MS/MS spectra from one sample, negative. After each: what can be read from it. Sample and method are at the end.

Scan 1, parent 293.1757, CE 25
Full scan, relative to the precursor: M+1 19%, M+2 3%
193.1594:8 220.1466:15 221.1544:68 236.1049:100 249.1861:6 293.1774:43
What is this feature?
Composition C17H25O4-; not identified further. Confidence 1.00. Retention time: 6.6 min.
Assigned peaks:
- 193.1594 C13H21O-
- 220.1466 C14H20O2-•
- 221.1544 C14H21O2-
- 236.1049 C13H16O4-•
- 249.1861 C16H25O2-
- 293.1774 precursor

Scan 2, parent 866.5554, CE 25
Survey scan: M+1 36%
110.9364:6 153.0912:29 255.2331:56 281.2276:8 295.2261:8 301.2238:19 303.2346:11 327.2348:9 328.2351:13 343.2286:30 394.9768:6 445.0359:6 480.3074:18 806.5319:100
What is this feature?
[M+HCOO]- of PC 38:6;O, C46H80NO9P. Confidence 0.92. Retention time: 6.6 min.
Assigned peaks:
- 153.0912 C9H13O2-
- 255.2331 C16H31O2-
- 281.2276 C21H29-
- 343.2286 C22H31O3-
- 480.3074 C27H44O7-•
- 806.5319 C45H77NO9P-

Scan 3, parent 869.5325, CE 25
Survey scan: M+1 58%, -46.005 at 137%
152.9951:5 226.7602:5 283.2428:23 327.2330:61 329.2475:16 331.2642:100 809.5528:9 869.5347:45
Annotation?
[M-H]- of PG 22:4_22:6, C50H79O10P (rule-based lipid annotation). Chain lengths come from the fragments; sn-positions and double-bond positions are open. Retention time: 6.6 min.
Assigned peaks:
- 152.9951 C3H6O5P-
- 283.2428 C21H31-
- 327.2330 C22H31O2-
- 329.2475 C22H33O2-
- 331.2642 C22H35O2-
- 869.5347 precursor

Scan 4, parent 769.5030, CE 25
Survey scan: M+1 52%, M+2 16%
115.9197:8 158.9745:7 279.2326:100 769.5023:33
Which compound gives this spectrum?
[M-H]- of PG 18:2_18:2, C42H75O10P (rule-based lipid annotation). Retention time: 6.6 min.
Assigned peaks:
- 279.2326 C18H31O2-
- 769.5023 precursor

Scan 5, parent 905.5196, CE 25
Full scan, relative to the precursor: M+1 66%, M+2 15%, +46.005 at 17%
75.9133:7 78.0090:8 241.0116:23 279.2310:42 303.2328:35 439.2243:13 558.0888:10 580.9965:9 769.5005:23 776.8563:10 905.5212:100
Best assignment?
[M-H]- of PI 20:4_20:4, C49H79O13P (rule-based lipid annotation). Retention time: 6.6 min.
Assigned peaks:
- 241.0116 C6H10O8P-
- 303.2328 C20H31O2-
- 439.2243 C23H36O6P-
- 769.5005 C42H74O10P-
- 905.5212 precursor

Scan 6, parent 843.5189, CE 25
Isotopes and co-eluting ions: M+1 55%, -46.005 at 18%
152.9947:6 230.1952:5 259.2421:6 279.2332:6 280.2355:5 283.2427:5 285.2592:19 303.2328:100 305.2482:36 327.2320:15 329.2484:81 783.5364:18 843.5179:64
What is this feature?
Lipid: PG 20:4_22:5 (C48H77O10P, [M-H]-). Retention time: 6.6 min.
Assigned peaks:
- 259.2421 C19H31-
- 279.2332 C18H31O2-
- 283.2427 C21H31-
- 285.2592 C21H33-
- 303.2328 C20H31O2-
- 305.2482 C20H33O2-
- 327.2320 C22H31O2-
- 329.2484 C22H33O2-
- 843.5179 precursor

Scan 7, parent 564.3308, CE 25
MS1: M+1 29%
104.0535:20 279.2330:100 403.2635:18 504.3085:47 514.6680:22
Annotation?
[M+HCOO]- of LPC 18:2, C26H50NO7P (rule-based lipid annotation). The chain is known only by its carbons and double bonds. Retention time: 6.7 min.
Assigned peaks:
- 279.2330 C18H31O2-
- 504.3085 C25H47NO7P-

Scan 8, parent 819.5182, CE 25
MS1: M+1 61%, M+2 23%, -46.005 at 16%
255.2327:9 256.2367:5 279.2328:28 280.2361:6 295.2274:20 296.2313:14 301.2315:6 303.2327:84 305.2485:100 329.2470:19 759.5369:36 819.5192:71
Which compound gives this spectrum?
[M-H]- of PG 20:3_20:4, C46H77O10P (rule-based lipid annotation). Retention time: 6.7 min.
Assigned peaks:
- 255.2327 C16H31O2-
- 279.2328 C18H31O2-
- 295.2274 C18H31O3-
- 303.2327 C20H31O2-
- 305.2485 C20H33O2-
- 819.5192 precursor

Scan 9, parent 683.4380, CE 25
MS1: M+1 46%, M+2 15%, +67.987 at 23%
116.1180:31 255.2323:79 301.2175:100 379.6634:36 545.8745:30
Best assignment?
Composition C37H63O11-; not identified further. Confidence 0.92. Retention time: 6.7 min.
Assigned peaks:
- 255.2323 C16H31O2-
- 301.2175 C20H29O2-

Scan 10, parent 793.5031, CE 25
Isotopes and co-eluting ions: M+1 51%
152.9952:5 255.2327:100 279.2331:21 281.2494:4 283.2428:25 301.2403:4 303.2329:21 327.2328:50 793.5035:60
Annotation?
Level 3: PG 38:6 | C44H75O10P | [M-H]-. Retention time: 6.7 min.
Assigned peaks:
- 152.9952 C3H6O5P-
- 255.2327 C16H31O2-
- 279.2331 C18H31O2-
- 283.2428 C21H31-
- 303.2329 C20H31O2-
- 327.2328 C22H31O2-
- 793.5035 precursor

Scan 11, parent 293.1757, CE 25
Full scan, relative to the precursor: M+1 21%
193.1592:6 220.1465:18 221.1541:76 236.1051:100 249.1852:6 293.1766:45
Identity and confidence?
Composition C17H25O4-; not identified further. Confidence 1.00. Retention time: 6.7 min.
Assigned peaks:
- 193.1592 C13H21O-
- 220.1465 C14H20O2-•
- 221.1541 C14H21O2-
- 236.1051 C13H16O4-•
- 249.1852 C16H25O2-
- 293.1766 precursor

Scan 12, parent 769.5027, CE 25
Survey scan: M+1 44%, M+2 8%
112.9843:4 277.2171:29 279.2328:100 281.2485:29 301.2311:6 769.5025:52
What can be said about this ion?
Lipid: PG 18:2_18:2 (C42H75O10P, [M-H]-). Double-bond positions are not determined. Retention time: 6.7 min.
Assigned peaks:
- 277.2171 C18H29O2-
- 279.2328 C18H31O2-
- 281.2485 C18H33O2-
- 769.5025 precursor

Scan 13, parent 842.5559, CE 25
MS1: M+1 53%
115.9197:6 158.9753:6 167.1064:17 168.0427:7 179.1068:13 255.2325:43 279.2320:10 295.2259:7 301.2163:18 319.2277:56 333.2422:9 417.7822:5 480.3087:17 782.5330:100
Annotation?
[M+HCOO]- of PC 36:4;O, C44H80NO9P. Confidence 0.90. Retention time: 6.7 min.
Assigned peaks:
- 168.0427 C4H11NO4P-
- 179.1068 C11H15O2-
- 255.2325 C16H31O2-
- 279.2320 C18H31O2-
- 301.2163 C20H29O2-
- 319.2277 C20H31O3-
- 333.2422 C21H33O3-
- 480.3087 C23H47NO7P-
- 782.5330 C43H77NO9P-

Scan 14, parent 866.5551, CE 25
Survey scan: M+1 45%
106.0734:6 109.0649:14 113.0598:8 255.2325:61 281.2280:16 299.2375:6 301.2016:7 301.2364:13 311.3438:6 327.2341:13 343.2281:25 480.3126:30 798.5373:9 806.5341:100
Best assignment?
[M+HCOO]- of PC 38:6;O, C46H80NO9P. Confidence 0.93. Retention time: 6.7 min.
Assigned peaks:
- 109.0649 C7H9O-
- 113.0598 C6H9O2-
- 255.2325 C16H31O2-
- 281.2280 C21H29-
- 299.2375 C21H31O-
- 301.2016 C16H29O5-
- 343.2281 C22H31O3-
- 480.3126 C30H42NO4-
- 806.5341 C45H77NO9P-

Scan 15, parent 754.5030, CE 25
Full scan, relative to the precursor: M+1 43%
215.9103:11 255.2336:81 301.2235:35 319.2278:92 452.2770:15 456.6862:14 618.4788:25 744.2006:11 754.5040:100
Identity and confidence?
C41H73NO9P-; most likely C41H74NO9P as [M-H]-. No structure assigned. Likely class: Glycerophospholipids. Confidence 0.97. Retention time: 6.7 min.
Assigned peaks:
- 255.2336 C16H31O2-
- 319.2278 C20H31O3-
- 452.2770 C21H43NO7P-
- 618.4788 C38H67O4P-•
- 754.5040 precursor

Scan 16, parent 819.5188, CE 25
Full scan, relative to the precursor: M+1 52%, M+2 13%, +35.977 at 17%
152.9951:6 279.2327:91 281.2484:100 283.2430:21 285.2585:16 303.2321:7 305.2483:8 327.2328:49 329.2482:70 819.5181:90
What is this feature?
[M-H]- of PG 40:7, C46H77O10P (rule-based lipid annotation). Only the total of carbons and double bonds is known. Retention time: 6.8 min.
Assigned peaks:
- 152.9951 C3H6O5P-
- 279.2327 C18H31O2-
- 281.2484 C18H33O2-
- 283.2430 C21H31-
- 285.2585 C21H33-
- 303.2321 C20H31O2-
- 305.2483 C20H33O2-
- 327.2328 C22H31O2-
- 329.2482 C22H33O2-
- 819.5181 precursor

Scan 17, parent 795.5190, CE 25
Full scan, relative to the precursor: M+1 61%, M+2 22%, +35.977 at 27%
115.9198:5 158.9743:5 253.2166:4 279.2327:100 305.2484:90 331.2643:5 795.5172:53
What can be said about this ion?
Level 3: PG 18:2_20:3 | C44H77O10P | [M-H]-. Chain lengths come from the fragments; sn-positions and double-bond positions are open. Retention time: 6.8 min.
Assigned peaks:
- 253.2166 C16H29O2-
- 279.2327 C18H31O2-
- 305.2484 C20H33O2-
- 331.2643 C22H35O2-
- 795.5172 precursor

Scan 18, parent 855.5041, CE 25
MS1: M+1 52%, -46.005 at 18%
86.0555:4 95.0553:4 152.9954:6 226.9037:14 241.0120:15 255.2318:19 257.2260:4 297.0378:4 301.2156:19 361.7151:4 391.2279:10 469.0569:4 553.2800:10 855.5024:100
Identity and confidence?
phosphatidylinositol; PI 16:0_20:5; C45H77O13P; [M-H]-. Chain lengths come from the fragments; sn-positions and double-bond positions are open. Retention time: 6.8 min.
Assigned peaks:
- 152.9954 C3H6O5P-
- 241.0120 C6H10O8P-
- 255.2318 C16H31O2-
- 297.0378 C9H14O9P-
- 391.2279 C26H31O3-
- 855.5024 precursor

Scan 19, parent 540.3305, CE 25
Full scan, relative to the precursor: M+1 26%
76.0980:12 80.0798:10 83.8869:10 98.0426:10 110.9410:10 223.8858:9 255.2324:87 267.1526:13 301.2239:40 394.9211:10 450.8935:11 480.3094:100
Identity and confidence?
lysophosphatidylcholine; LPC 16:0; C24H50NO7P; [M+HCOO]-. Retention time: 6.8 min.
Assigned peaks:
- 255.2324 C16H31O2-
- 480.3094 C23H47NO7P-

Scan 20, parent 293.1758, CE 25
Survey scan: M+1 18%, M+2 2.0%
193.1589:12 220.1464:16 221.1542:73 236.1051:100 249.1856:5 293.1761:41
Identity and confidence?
Composition C17H25O4-; not identified further. Confidence 1.00. Retention time: 6.8 min.
Assigned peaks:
- 193.1589 C13H21O-
- 220.1464 C14H20O2-•
- 221.1542 C14H21O2-
- 236.1051 C13H16O4-•
- 249.1856 C16H25O2-
- 293.1761 precursor

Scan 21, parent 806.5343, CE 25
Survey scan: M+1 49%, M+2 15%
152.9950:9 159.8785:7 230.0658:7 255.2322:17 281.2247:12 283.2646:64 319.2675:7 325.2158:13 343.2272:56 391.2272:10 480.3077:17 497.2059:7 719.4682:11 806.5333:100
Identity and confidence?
Composition C45H77NO9P-; not identified further. Likely class: Glycerophospholipids. Confidence 1.00. Retention time: 6.8 min.
Assigned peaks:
- 152.9950 C3H6O5P-
- 255.2322 C16H31O2-
- 281.2247 C14H34O3P-
- 283.2646 C18H35O2-
- 343.2272 C22H31O3-
- 391.2272 C26H31O3-
- 480.3077 C23H47NO7P-
- 719.4682 C44H66NO5P-•
- 806.5333 precursor

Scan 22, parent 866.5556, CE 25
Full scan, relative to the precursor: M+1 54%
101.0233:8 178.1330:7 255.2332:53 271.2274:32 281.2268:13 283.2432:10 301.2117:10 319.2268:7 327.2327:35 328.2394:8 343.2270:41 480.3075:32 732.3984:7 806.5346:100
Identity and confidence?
[M+HCOO]- of PC 38:6;O, C46H80NO9P. Confidence 0.92. Retention time: 6.9 min.
Assigned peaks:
- 255.2332 C16H31O2-
- 271.2274 C16H31O3-
- 281.2268 C21H29-
- 283.2432 C21H31-
- 319.2268 C20H31O3-
- 327.2327 C22H31O2-
- 343.2270 C22H31O3-
- 480.3075 C27H44O7-•
- 806.5346 C45H77NO9P-

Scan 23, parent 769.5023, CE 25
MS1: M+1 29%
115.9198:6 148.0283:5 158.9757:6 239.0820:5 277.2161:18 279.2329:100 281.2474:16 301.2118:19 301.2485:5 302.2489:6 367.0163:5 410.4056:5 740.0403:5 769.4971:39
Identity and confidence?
C42H74O10P-; most likely C42H75O10P as [M-H]-. No structure assigned. Likely class: Glycerophospholipids. Confidence 0.95. Retention time: 6.9 min.
Assigned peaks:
- 277.2161 C18H29O2-
- 279.2329 C18H31O2-
- 281.2474 C18H33O2-
- 769.4971 precursor

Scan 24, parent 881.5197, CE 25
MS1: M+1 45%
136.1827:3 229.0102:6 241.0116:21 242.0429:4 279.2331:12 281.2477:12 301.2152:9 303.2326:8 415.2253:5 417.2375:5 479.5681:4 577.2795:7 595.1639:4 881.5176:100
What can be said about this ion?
Fragments are those of a phosphatidylinositol. Mass fits PI 38:6, C47H79O13P, as [M-H]-. Only the total of carbons and double bonds is known. Retention time: 6.9 min.
Assigned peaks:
- 241.0116 C6H10O8P-
- 242.0429 C10H10O7-•
- 279.2331 C18H31O2-
- 281.2477 C18H33O2-
- 303.2326 C20H31O2-
- 415.2253 C21H36O6P-
- 577.2795 C27H46O11P-
- 881.5176 precursor

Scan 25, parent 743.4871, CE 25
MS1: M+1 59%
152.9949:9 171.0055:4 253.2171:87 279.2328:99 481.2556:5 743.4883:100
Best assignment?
phosphatidylglycerol (or its isomer BMP); PG 16:1_18:2; C40H73O10P; [M-H]-. Retention time: 6.9 min.
Assigned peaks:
- 152.9949 C3H6O5P-
- 171.0055 C3H8O6P-
- 253.2171 C16H29O2-
- 279.2328 C18H31O2-
- 481.2556 C22H42O9P-
- 743.4883 precursor

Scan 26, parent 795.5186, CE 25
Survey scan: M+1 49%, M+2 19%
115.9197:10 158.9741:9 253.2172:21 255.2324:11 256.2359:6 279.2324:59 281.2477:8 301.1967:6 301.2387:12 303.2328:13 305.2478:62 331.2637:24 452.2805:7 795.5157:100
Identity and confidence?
Lipid: PG 38:5 (C44H77O10P, [M-H]-). Only the total of carbons and double bonds is known. Retention time: 6.9 min.
Assigned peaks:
- 253.2172 C16H29O2-
- 255.2324 C16H31O2-
- 279.2324 C18H31O2-
- 281.2477 C18H33O2-
- 301.1967 C23H25-
- 301.2387 C17H33O4-
- 303.2328 C20H31O2-
- 305.2478 C20H33O2-
- 331.2637 C22H35O2-
- 795.5157 precursor

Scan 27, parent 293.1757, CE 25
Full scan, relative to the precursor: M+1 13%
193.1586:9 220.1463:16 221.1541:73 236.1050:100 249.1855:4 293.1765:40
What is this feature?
Composition C17H25O4-; not identified further. Confidence 1.00. Retention time: 6.9 min.
Assigned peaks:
- 193.1586 C13H21O-
- 220.1463 C14H20O2-•
- 221.1541 C14H21O2-
- 236.1050 C13H16O4-•
- 249.1855 C16H25O2-
- 293.1765 precursor

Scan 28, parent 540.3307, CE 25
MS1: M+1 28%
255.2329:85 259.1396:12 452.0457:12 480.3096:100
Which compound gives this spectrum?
Composition C25H51NO9P-; not identified further. Likely class: Glycerophospholipids. Confidence 1.00. Retention time: 6.9 min.
Assigned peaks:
- 255.2329 C16H31O2-
- 480.3096 C23H47NO7P-

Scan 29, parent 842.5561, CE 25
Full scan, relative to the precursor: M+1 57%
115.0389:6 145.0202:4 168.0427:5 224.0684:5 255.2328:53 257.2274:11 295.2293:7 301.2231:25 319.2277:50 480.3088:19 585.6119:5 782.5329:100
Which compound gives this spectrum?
C45H81NO11P-; most likely C44H80NO9P as [M+HCOO]-. No structure assigned. Likely class: Glycerophospholipids. Confidence 0.98. Retention time: 7.0 min.
Assigned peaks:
- 168.0427 C4H11NO4P-
- 224.0684 C7H15NO5P-
- 255.2328 C16H31O2-
- 257.2274 C19H29-
- 319.2277 C20H31O3-
- 480.3088 C23H47NO7P-
- 782.5329 C43H77NO9P-

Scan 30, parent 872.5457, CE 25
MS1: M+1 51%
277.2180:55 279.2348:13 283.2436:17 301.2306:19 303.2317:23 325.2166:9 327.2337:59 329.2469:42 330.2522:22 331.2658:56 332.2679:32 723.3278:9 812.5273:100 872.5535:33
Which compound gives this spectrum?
phosphatidylcholine; PC 18:3_22:6; C48H78NO8P; [M+HCOO]-. Double-bond positions are not determined. Retention time: 7.0 min.
Assigned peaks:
- 277.2180 C18H29O2-
- 283.2436 C21H31-
- 303.2317 C20H31O2-
- 325.2166 C22H29O2-
- 872.5535 precursor

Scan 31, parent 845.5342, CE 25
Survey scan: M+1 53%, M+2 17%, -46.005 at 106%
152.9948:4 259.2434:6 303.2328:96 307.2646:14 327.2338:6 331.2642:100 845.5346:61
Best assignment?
Fragments are those of a phosphatidylglycerol (or its isomer BMP). Mass fits PG 20:4_22:4, C48H79O10P, as [M-H]-. Double-bond positions are not determined. Retention time: 7.0 min.
Assigned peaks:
- 152.9948 C3H6O5P-
- 259.2434 C19H31-
- 303.2328 C20H31O2-
- 307.2646 C20H35O2-
- 331.2642 C22H35O2-
- 845.5346 precursor

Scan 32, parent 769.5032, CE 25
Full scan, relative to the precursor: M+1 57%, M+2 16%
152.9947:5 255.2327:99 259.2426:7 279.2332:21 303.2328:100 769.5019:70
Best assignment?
Fragments are those of a phosphatidylglycerol (or its isomer BMP). Mass fits PG 16:0_20:4, C42H75O10P, as [M-H]-. Retention time: 7.0 min.
Assigned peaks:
- 255.2327 C16H31O2-
- 259.2426 C19H31-
- 279.2332 C18H31O2-
- 303.2328 C20H31O2-
- 769.5019 precursor

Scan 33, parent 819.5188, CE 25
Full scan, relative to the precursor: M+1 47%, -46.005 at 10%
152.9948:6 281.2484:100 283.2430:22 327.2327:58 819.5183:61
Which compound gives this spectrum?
Head-group and chain ions give phosphatidylglycerol (or its isomer BMP): PG 18:1_22:6, C46H77O10P, [M-H]-. Retention time: 7.0 min.
Assigned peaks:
- 152.9948 C3H6O5P-
- 281.2484 C18H33O2-
- 283.2430 C21H31-
- 327.2327 C22H31O2-
- 819.5183 precursor

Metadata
Source: Mus musculus
Mass spectrometer: Thermo Q Exactive Plus Orbitrap
Preparation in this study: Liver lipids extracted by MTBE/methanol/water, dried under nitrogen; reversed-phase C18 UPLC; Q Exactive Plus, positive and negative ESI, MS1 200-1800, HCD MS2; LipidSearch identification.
Method: negative mode, reversed phase C18
Genotype: wild type
Time: 3 h NAC
Material: liver
Treatment: 24 h fasting then N-acetylcysteine
Study: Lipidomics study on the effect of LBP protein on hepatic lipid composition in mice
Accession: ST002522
